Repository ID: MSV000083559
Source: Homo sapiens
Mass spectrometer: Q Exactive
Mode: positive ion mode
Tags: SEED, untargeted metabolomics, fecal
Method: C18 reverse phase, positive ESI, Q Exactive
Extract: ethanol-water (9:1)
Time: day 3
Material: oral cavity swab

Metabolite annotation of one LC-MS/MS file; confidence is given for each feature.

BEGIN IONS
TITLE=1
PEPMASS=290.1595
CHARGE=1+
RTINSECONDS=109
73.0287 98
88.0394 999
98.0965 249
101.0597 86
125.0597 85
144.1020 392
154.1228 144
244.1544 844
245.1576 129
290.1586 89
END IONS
Likely formula C13H23NO6 ([M+H]+, ion C13H24NO6+).

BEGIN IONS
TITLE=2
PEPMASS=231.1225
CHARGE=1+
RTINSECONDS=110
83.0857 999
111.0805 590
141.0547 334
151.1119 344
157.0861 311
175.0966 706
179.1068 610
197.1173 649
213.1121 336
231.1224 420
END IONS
Precursor ion composition C11H19O5+; no structure assigned.

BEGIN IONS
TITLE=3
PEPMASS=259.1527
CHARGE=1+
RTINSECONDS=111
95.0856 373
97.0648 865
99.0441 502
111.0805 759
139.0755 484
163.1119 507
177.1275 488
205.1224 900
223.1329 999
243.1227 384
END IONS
Ion formula C13H23O5+; adduct and structure open.

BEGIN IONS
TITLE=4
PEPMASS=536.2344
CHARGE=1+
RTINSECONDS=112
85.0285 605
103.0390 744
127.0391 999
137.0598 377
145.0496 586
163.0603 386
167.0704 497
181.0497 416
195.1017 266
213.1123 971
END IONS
Likely formula C23H34O13 ([M+NH4]+, ion C23H38NO13+).

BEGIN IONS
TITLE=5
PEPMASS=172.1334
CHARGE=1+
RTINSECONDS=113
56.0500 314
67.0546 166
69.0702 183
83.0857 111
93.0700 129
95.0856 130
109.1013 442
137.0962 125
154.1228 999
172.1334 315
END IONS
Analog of gamma-Decalactone (CCCCCCC1CCC(=O)O1); mass difference +0.9952, +N -CH. Formula C9H17NO2, [M+H]+. The formula is firmer than the structure.

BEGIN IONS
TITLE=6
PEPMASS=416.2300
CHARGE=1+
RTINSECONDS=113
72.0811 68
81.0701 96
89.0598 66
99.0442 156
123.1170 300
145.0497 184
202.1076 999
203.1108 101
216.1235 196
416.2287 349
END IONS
Likely formula C20H33NO8 ([M+H]+, ion C20H34NO8+).
Structure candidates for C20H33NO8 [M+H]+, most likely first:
  COC(=O)CCC(=O)OC1CC(C)(C)N(CCOC(=O)CCC(=O)O)C(C)(C)C1 (in silico), p=0.21
  none of these, p=0.79

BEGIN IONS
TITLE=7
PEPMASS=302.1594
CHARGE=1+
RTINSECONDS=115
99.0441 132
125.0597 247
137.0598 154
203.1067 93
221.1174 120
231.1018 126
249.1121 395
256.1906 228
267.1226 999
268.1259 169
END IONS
Likely formula C14H20O6 ([M+NH4]+, ion C14H24NO6+).

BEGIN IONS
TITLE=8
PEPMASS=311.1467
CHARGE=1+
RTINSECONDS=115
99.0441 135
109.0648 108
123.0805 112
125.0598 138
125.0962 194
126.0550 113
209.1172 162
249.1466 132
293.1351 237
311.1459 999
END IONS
Likely formula C14H24O6 ([M+Na]+, ion C14H24NaO6+).

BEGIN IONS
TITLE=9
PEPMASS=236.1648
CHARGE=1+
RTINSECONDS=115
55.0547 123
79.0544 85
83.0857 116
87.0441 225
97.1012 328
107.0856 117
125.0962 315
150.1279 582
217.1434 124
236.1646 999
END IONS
Ion formula C14H22NO2+; adduct and structure open.

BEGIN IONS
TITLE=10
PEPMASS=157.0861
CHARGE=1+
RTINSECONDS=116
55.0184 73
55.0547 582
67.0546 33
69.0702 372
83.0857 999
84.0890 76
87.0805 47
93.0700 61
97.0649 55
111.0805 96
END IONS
Ion formula C8H13O3+; adduct and structure open.

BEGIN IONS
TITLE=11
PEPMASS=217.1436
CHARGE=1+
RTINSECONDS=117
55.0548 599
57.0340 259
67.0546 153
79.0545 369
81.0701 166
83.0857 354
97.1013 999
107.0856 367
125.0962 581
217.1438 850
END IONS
Ion formula C11H21O4+; adduct and structure open.

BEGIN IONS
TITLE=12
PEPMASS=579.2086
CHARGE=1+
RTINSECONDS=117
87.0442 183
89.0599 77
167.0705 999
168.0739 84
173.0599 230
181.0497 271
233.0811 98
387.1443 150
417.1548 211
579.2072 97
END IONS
Ion formula C28H35O13+; adduct and structure open.
Structure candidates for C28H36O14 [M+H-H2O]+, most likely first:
  COc1cc(C2OCC3(OC4OC(CO)C(O)C(O)C4O)C(c4cc(OC)c(O)c(OC)c4)OCC23)cc(OC)c1O, p=0.15
  none of these, p=0.85

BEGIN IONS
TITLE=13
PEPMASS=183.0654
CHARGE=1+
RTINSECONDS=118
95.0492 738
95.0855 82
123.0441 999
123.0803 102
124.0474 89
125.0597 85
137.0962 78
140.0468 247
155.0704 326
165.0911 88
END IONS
Likely formula C9H10O4 ([M+H]+, ion C9H11O4+).
Structure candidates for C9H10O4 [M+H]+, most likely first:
  Syringaldehyde, COc1cc(C=O)cc(OC)c1O, p=0.28
  5-hydroxy-2,4-dimethoxybenzaldehyde, COc1cc(OC)c(C=O)cc1O, p=0.03
  4-hydroxy-2,5-dimethoxybenzaldehyde, COc1cc(C=O)c(OC)cc1O, p=0.03
  none of these, p=0.66

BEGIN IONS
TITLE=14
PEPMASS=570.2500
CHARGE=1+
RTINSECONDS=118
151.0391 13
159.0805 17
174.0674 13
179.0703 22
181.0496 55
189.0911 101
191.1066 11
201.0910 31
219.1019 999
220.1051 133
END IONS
Unassigned.

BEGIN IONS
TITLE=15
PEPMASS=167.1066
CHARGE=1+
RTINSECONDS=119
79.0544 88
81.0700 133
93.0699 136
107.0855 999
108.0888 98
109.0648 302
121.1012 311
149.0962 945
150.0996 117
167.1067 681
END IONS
Ion formula C10H15O2+; adduct and structure open.

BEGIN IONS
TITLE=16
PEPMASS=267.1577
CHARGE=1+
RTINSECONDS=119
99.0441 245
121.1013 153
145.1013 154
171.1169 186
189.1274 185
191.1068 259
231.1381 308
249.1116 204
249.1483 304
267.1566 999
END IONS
Unknown.

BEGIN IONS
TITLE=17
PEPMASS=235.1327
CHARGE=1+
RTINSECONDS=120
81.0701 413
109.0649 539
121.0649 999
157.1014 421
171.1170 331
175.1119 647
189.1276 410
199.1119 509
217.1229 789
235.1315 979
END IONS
Not annotated.

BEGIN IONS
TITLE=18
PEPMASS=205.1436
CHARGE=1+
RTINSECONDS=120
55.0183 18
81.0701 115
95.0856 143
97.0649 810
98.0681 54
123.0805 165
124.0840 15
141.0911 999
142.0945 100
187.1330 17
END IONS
Likely formula C10H20O4 ([M+H]+, ion C10H21O4+).

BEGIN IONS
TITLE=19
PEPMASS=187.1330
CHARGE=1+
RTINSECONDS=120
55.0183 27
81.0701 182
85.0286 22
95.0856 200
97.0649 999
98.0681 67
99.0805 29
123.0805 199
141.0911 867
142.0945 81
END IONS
Likely formula C10H18O3 ([M+H]+, ion C10H19O3+).
Structure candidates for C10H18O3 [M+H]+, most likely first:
  ethyl 3-(oxan-3-yl)propanoate, CCOC(=O)CCC1CCCOC1, p=0.09
  ethyl 2-(2-methyloxan-4-yl)acetate, CCOC(=O)CC1CCOC(C)C1, p=0.04
  none of these, p=0.87

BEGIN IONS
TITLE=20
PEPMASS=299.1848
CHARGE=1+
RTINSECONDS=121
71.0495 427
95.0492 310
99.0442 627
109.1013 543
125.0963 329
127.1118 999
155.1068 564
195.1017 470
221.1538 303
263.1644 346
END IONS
Ion formula C16H27O5+; adduct and structure open. This ion alone may not settle the call.

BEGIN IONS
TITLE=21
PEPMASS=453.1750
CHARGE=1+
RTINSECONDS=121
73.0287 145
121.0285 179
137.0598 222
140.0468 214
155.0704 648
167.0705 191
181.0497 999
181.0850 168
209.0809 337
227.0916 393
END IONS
Ion formula C22H29O10+; adduct and structure open.

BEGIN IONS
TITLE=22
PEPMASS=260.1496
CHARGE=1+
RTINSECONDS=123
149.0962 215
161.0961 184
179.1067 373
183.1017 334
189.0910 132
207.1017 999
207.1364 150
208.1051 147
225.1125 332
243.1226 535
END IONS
Likely formula C12H18O5 ([M+NH4]+, ion C12H22NO5+).

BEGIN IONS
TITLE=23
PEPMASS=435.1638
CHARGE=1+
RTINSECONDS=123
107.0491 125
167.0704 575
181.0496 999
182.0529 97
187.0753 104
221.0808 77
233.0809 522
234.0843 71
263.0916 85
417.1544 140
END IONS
Likely formula C22H26O9 ([M+H]+, ion C22H27O9+).
Structure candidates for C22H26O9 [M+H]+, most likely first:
  Ciwujiatone, COc1cc(C(=O)C2COC(c3cc(OC)c(O)c(OC)c3)C2CO)cc(OC)c1O, p=0.45
  COc1cc(C2OCC3C2COC3(O)c2cc(OC)c(O)c(OC)c2)cc(OC)c1O (in silico), p=0.03
  none of these, p=0.52

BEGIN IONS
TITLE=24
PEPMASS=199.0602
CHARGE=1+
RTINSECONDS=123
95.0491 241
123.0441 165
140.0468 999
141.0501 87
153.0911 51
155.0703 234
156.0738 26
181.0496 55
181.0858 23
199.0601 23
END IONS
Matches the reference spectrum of Syringic acid. Formula C9H10O5, ion [M+H]+, structure COc1cc(C(=O)O)cc(OC)c1O.

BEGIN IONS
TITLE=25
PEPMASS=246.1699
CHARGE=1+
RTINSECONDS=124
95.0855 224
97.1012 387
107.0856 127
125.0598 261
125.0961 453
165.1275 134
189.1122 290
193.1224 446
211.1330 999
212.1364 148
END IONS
Likely formula C12H20O4 ([M+NH4]+, ion C12H24NO4+).

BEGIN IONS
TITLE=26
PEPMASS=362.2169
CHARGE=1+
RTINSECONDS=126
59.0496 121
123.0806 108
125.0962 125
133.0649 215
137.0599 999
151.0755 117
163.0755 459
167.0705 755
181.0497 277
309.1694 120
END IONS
Likely formula C17H28O7 ([M+NH4]+, ion C17H32NO7+).
Structure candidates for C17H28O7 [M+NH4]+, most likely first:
  Monic acid A, CC(=CC(=O)O)CC1OCC(CC2OC2C(C)C(C)O)C(O)C1O, p=0.26
  CC(=CC(=O)O)CC1(CC2OC2C(C)C(C)O)OCCC(O)C1O, p=0.04
  none of these, p=0.70

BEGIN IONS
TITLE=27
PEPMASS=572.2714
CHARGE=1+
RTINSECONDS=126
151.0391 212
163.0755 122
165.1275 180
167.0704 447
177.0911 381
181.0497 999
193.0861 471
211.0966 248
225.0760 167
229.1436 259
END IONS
Likely formula C27H38O12 ([M+NH4]+, ion C27H42NO12+).

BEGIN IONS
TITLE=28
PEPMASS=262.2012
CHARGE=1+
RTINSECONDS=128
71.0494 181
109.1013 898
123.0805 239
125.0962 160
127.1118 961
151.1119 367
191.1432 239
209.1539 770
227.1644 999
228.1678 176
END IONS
Likely formula C13H24O4 ([M+NH4]+, ion C13H28NO4+).
Structure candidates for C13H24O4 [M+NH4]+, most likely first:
  CC(=O)CCC(O)C1(C)CCC(C(C)(C)O)O1, p=0.11
  none of these, p=0.89

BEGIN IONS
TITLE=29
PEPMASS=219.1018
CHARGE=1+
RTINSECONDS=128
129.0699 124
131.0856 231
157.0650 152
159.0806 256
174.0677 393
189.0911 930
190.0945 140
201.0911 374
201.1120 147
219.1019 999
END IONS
Ion formula C13H15O3+; adduct and structure open.

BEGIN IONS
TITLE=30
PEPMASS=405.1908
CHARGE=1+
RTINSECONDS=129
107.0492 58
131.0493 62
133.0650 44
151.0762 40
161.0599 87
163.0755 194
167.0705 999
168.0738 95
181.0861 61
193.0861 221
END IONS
Ion formula C22H29O7+; adduct and structure open.

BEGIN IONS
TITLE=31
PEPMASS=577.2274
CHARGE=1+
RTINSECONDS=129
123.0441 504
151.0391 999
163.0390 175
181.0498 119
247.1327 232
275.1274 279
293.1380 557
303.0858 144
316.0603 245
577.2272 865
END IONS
Ion formula C29H37O12+; adduct and structure open.

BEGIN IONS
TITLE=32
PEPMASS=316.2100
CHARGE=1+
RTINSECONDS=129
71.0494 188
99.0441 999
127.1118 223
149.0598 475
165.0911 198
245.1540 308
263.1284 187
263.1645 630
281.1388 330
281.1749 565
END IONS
Likely formula C16H26O5 ([M+NH4]+, ion C16H30NO5+).

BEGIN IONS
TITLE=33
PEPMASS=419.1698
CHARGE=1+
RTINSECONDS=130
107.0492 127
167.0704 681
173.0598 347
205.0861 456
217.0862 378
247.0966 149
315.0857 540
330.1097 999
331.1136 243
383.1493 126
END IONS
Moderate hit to syringaresinol, COc1cc(C2OCC3C(c4cc(OC)c(O)c(OC)c4)OCC23)cc(OC)c1O; C22H26O8 as [M+H]+. The formula is firmer than the structure.

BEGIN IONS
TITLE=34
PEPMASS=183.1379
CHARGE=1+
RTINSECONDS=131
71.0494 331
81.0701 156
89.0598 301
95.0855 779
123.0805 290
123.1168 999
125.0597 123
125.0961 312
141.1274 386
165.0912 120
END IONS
Ion formula C11H19O2+; adduct and structure open.

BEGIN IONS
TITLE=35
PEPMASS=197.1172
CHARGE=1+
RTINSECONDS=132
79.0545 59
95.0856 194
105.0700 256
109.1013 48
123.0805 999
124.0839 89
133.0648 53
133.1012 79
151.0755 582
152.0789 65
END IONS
Ion formula C11H17O3+; adduct and structure open.

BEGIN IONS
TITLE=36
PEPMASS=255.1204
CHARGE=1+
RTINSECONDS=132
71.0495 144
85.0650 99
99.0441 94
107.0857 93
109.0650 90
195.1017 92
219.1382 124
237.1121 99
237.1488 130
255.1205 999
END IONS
Likely formula C11H20O5 ([M+Na]+, ion C11H20NaO5+). This ion alone may not settle the call.

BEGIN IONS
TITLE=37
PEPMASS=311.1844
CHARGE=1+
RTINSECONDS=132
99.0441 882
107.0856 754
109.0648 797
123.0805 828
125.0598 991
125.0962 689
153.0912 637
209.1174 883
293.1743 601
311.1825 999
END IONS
No confident match or formula.

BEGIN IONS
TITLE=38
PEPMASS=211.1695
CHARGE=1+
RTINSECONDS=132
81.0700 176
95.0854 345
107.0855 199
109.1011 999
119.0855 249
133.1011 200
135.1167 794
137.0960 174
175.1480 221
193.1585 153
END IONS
Ion formula C13H23O2+; adduct and structure open.
